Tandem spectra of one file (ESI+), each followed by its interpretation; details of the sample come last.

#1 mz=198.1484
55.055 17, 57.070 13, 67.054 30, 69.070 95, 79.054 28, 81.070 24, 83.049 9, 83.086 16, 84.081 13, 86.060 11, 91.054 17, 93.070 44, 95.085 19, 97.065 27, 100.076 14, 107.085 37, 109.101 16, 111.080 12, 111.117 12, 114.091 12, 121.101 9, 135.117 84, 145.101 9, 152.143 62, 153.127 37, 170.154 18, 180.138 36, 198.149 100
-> The ion is C11H20NO2+. It comes off at 2.5 min.
Fragment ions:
  198.149 C11H20NO2+ precursor
  180.138 C11H18NO+ loss of H2O
  170.154 C10H20NO+ loss of CO
  153.127 C10H17O+ loss of CH3NO
  152.143 C10H18N+ loss of CH2O2
  145.101 C11H13+ loss of 2 H2O + NH3
  135.117 C10H15+ loss of CH5NO2
  114.091 C6H12NO+ loss of C5H8O
  111.117 C8H15+ loss of C3H5NO2
  111.080 C7H11O+ loss of C4H9NO
  109.101 C8H13+ loss of C3H7NO2
  107.085 C8H11+ loss of C3H9NO2
  100.076 C5H10NO+ loss of C6H10O
  97.065 C6H9O+
  95.085 C7H11+
  93.070 C7H9+
  91.054 C7H7+
  86.060 C4H8NO+
  84.081 C5H10N+
  83.086 C6H11+
  83.049 C5H7O+
  81.070 C6H9+
  79.054 C6H7+
  69.070 C5H9+
  67.054 C5H7+
  57.070 C4H9+
  55.055 C4H7+

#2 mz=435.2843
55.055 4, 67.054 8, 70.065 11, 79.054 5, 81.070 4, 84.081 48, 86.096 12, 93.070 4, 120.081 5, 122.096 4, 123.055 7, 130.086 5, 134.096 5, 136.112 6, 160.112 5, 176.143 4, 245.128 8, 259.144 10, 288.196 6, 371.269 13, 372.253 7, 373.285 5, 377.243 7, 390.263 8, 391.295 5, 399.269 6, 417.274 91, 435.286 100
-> The ion is C24H39N2O5+. It comes off at 2.5 min.
Fragment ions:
  435.286 C24H39N2O5+ precursor
  417.274 C24H37N2O4+ loss of H2O
  391.295 C23H39N2O3+ loss of CO2
  390.263 C23H36NO4+ loss of CH3NO
  377.243 C21H33N2O4+ loss of C3H6O
  373.285 C23H37N2O2+ loss of CH2O3
  372.253 C23H34NO3+ loss of CH5NO2
  371.269 C23H35N2O2+ loss of CH2O2 + H2O
  288.196 C18H26NO2+
  259.144 C15H19N2O2+
  245.128 C14H17N2O2+
  176.143 C12H18N+
  160.112 C11H14N+
  136.112 C9H14N+
  134.096 C9H12N+
  130.086 C6H12NO2+
  123.055 C6H7N2O+
  122.096 C8H12N+
  120.081 C8H10N+
  93.070 C7H9+
  86.096 C5H12N+
  84.081 C5H10N+
  81.070 C6H9+
  79.054 C6H7+
  70.065 C4H8N+
  67.054 C5H7+
  55.055 C4H7+

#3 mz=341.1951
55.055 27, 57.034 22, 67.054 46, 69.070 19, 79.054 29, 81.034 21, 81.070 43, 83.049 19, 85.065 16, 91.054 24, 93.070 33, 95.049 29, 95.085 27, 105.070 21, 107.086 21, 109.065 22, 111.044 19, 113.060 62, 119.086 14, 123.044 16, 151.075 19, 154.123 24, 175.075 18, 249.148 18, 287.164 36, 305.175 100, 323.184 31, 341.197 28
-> The ion is C18H29O6+. It comes off at 2.5 min.
Fragment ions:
  341.197 C18H29O6+ precursor
  323.184 C18H27O5+ loss of H2O
  305.175 C18H25O4+ loss of 2 H2O
  287.164 C18H23O3+ loss of 3 H2O
  249.148 C15H21O3+ loss of C3H8O3
  175.075 C11H11O2+
  151.075 C9H11O2+
  123.044 C7H7O2+
  119.086 C9H11+
  113.060 C6H9O2+
  111.044 C6H7O2+
  109.065 C7H9O+
  107.086 C8H11+
  105.070 C8H9+
  95.085 C7H11+
  95.049 C6H7O+
  93.070 C7H9+
  91.054 C7H7+
  85.065 C5H9O+
  83.049 C5H7O+
  81.070 C6H9+
  81.034 C5H5O+
  79.054 C6H7+
  69.070 C5H9+
  67.054 C5H7+
  57.034 C3H5O+
  55.055 C4H7+

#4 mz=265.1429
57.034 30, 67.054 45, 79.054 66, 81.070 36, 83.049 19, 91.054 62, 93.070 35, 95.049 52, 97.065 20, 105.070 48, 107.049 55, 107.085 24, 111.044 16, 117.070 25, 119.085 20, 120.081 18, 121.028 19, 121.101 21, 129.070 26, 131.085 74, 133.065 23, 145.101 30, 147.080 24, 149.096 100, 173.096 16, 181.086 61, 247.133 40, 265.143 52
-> Precursor ion composition C15H21O4+; no structure assigned. It comes off at 2.5 min.
Fragment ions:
  265.143 C15H21O4+ precursor
  247.133 C15H19O3+ loss of H2O
  181.086 C10H13O3+ loss of C5H8O
  173.096 C12H13O+ loss of C3H8O3
  149.096 C10H13O+
  147.080 C10H11O+
  145.101 C11H13+
  133.065 C9H9O+
  131.085 C10H11+
  129.070 C10H9+
  121.028 C7H5O2+
  119.085 C9H11+
  117.070 C9H9+
  111.044 C6H7O2+
  107.085 C8H11+
  107.049 C7H7O+
  105.070 C8H9+
  97.065 C6H9O+
  95.049 C6H7O+
  93.070 C7H9+
  91.054 C7H7+
  83.049 C5H7O+
  81.070 C6H9+
  79.054 C6H7+
  67.054 C5H7+
  57.034 C3H5O+

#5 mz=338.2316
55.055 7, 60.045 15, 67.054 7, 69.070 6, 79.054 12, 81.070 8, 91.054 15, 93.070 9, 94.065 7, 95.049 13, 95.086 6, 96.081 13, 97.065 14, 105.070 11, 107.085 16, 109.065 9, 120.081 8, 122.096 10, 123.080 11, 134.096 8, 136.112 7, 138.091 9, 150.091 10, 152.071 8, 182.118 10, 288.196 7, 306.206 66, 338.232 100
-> Ion formula probably C19H32NO4+. It comes off at 2.5 min.
Fragment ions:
  338.232 C19H32NO4+ precursor
  306.206 C18H28NO3+ loss of CH4O
  288.196 C18H26NO2+ loss of CH6O2
  182.118 C10H16NO2+
  152.071 C8H10NO2+
  150.091 C9H12NO+
  138.091 C8H12NO+
  136.112 C9H14N+
  134.096 C9H12N+
  123.080 C8H11O+
  122.096 C8H12N+
  120.081 C8H10N+
  109.065 C7H9O+
  107.085 C8H11+
  105.070 C8H9+
  97.065 C6H9O+
  96.081 C6H10N+
  95.086 C7H11+
  95.049 C6H7O+
  94.065 C6H8N+
  93.070 C7H9+
  91.054 C7H7+
  81.070 C6H9+
  79.054 C6H7+
  69.070 C5H9+
  67.054 C5H7+
  60.045 C2H6NO+
  55.055 C4H7+

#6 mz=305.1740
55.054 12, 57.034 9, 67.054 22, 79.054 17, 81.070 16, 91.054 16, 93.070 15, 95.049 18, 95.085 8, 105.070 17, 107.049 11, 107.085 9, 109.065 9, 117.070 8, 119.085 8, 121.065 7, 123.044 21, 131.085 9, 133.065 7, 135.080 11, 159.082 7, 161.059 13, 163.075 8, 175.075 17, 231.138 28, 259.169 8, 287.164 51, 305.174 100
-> The ion is C18H25O4+. Possibly an in-source product of scan 3. It comes off at 2.5 min.
Fragment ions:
  305.174 C18H25O4+ precursor
  287.164 C18H23O3+ loss of H2O
  259.169 C17H23O2+ loss of CH2O2
  231.138 C15H19O2+ loss of C3H6O2
  175.075 C11H11O2+
  163.075 C10H11O2+
  161.059 C10H9O2+
  135.080 C9H11O+
  133.065 C9H9O+
  131.085 C10H11+
  123.044 C7H7O2+
  121.065 C8H9O+
  119.085 C9H11+
  117.070 C9H9+
  109.065 C7H9O+
  107.085 C8H11+
  107.049 C7H7O+
  105.070 C8H9+
  95.085 C7H11+
  95.049 C6H7O+
  93.070 C7H9+
  91.054 C7H7+
  81.070 C6H9+
  79.054 C6H7+
  67.054 C5H7+
  57.034 C3H5O+
  55.054 C4H7+

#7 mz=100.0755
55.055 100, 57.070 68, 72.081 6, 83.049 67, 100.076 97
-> The ion is C5H10NO+. It comes off at 2.5 min.
Fragment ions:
  100.076 C5H10NO+ precursor
  83.049 C5H7O+ loss of NH3
  72.081 C4H10N+ loss of CO
  57.070 C4H9+ loss of HNCO
  55.055 C4H7+ loss of CH3NO

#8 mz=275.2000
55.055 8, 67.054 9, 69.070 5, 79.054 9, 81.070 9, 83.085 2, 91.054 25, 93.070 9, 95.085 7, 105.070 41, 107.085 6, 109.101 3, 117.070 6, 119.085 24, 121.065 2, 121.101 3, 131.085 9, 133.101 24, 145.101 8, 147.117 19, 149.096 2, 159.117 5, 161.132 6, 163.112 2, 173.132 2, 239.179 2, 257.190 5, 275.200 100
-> The ion is C18H27O2+. Class: Fatty Acyls. It comes off at 2.5 min.
Fragment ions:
  275.200 C18H27O2+ precursor
  257.190 C18H25O+ loss of H2O
  239.179 C18H23+ loss of 2 H2O
  173.132 C13H17+
  163.112 C11H15O+
  161.132 C12H17+
  159.117 C12H15+
  149.096 C10H13O+
  147.117 C11H15+
  145.101 C11H13+
  133.101 C10H13+
  131.085 C10H11+
  121.065 C8H9O+
  119.085 C9H11+
  117.070 C9H9+
  109.101 C8H13+
  107.085 C8H11+
  105.070 C8H9+
  95.085 C7H11+
  93.070 C7H9+
  91.054 C7H7+
  83.085 C6H11+
  81.070 C6H9+
  79.054 C6H7+
  69.070 C5H9+
  67.054 C5H7+
  55.055 C4H7+

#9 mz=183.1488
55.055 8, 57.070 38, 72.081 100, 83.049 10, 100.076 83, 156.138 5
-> The ion is C10H19N2O+. It comes off at 2.5 min.
Fragment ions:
  156.138 C9H18NO+ loss of HCN
  100.076 C5H10NO+ loss of C5H9N
  83.049 C5H7O+
  72.081 C4H10N+
  57.070 C4H9+
  55.055 C4H7+

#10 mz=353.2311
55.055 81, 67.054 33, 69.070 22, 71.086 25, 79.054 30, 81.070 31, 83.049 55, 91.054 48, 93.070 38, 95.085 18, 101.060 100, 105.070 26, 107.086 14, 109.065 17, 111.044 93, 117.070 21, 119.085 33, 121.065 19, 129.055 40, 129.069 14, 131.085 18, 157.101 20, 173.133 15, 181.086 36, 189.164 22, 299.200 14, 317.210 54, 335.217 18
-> The ion is C20H33O5+. It comes off at 2.5 min.
Fragment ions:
  317.210 C20H29O3+ loss of 2 H2O
  299.200 C20H27O2+ loss of 3 H2O
  189.164 C14H21+
  181.086 C10H13O3+
  173.133 C13H17+
  157.101 C12H13+
  131.085 C10H11+
  129.069 C10H9+
  129.055 C6H9O3+
  121.065 C8H9O+
  119.085 C9H11+
  117.070 C9H9+
  111.044 C6H7O2+
  109.065 C7H9O+
  107.086 C8H11+
  105.070 C8H9+
  101.060 C5H9O2+
  95.085 C7H11+
  93.070 C7H9+
  91.054 C7H7+
  83.049 C5H7O+
  81.070 C6H9+
  79.054 C6H7+
  71.086 C5H11+
  69.070 C5H9+
  67.054 C5H7+
  55.055 C4H7+

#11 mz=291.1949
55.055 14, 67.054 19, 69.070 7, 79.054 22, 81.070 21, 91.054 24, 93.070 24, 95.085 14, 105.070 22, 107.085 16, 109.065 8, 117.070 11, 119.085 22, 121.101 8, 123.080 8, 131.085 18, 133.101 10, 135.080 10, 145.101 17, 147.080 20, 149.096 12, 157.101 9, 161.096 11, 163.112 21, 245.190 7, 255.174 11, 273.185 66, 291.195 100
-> The ion is C18H27O3+. It comes off at 2.5 min.
Fragment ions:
  291.195 C18H27O3+ precursor
  273.185 C18H25O2+ loss of H2O
  255.174 C18H23O+ loss of 2 H2O
  245.190 C17H25O+ loss of CH2O2
  163.112 C11H15O+
  161.096 C11H13O+
  157.101 C12H13+
  149.096 C10H13O+
  147.080 C10H11O+
  145.101 C11H13+
  135.080 C9H11O+
  133.101 C10H13+
  131.085 C10H11+
  123.080 C8H11O+
  119.085 C9H11+
  117.070 C9H9+
  109.065 C7H9O+
  107.085 C8H11+
  105.070 C8H9+
  95.085 C7H11+
  93.070 C7H9+
  91.054 C7H7+
  81.070 C6H9+
  79.054 C6H7+
  69.070 C5H9+
  67.054 C5H7+
  55.055 C4H7+

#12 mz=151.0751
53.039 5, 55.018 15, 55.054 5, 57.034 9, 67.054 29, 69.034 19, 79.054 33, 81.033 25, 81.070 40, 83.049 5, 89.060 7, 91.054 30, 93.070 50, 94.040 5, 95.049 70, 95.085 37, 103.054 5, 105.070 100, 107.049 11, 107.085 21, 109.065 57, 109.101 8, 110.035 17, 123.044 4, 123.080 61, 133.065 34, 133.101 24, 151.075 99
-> The ion is C9H11O2+. It comes off at 2.5 min.
Fragment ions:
  151.075 C9H11O2+ precursor
  133.065 C9H9O+ loss of H2O
  123.080 C8H11O+ loss of CO
  123.044 C7H7O2+ loss of C2H4
  109.065 C7H9O+ loss of C2H2O
  107.085 C8H11+ loss of CO2
  107.049 C7H7O+ loss of C2H4O
  105.070 C8H9+ loss of CH2O2
  103.054 C8H7+ loss of CH4O2
  95.085 C7H11+ loss of C2O2
  95.049 C6H7O+ loss of C3H4O
  93.070 C7H9+ loss of C2H2O2
  91.054 C7H7+ loss of C2H4O2
  83.049 C5H7O+ loss of C4H4O
  81.070 C6H9+ loss of C3H2O2
  81.033 C5H5O+ loss of C4H6O
  79.054 C6H7+ loss of C3H4O2
  69.034 C4H5O+ loss of C5H6O
  67.054 C5H7+ loss of C4H4O2
  57.034 C3H5O+ loss of C6H6O
  55.054 C4H7+ loss of C5H4O2
  55.018 C3H3O+ loss of C6H8O
  53.039 C4H5+ loss of C5H6O2

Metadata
Organism or sample type: Mus musculus
MS platform: Q Exactive
Preparation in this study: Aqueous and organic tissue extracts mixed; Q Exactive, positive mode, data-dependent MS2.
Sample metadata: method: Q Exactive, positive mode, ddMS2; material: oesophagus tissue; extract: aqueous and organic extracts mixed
Data set: Mice GIMap Oesophagus Positive
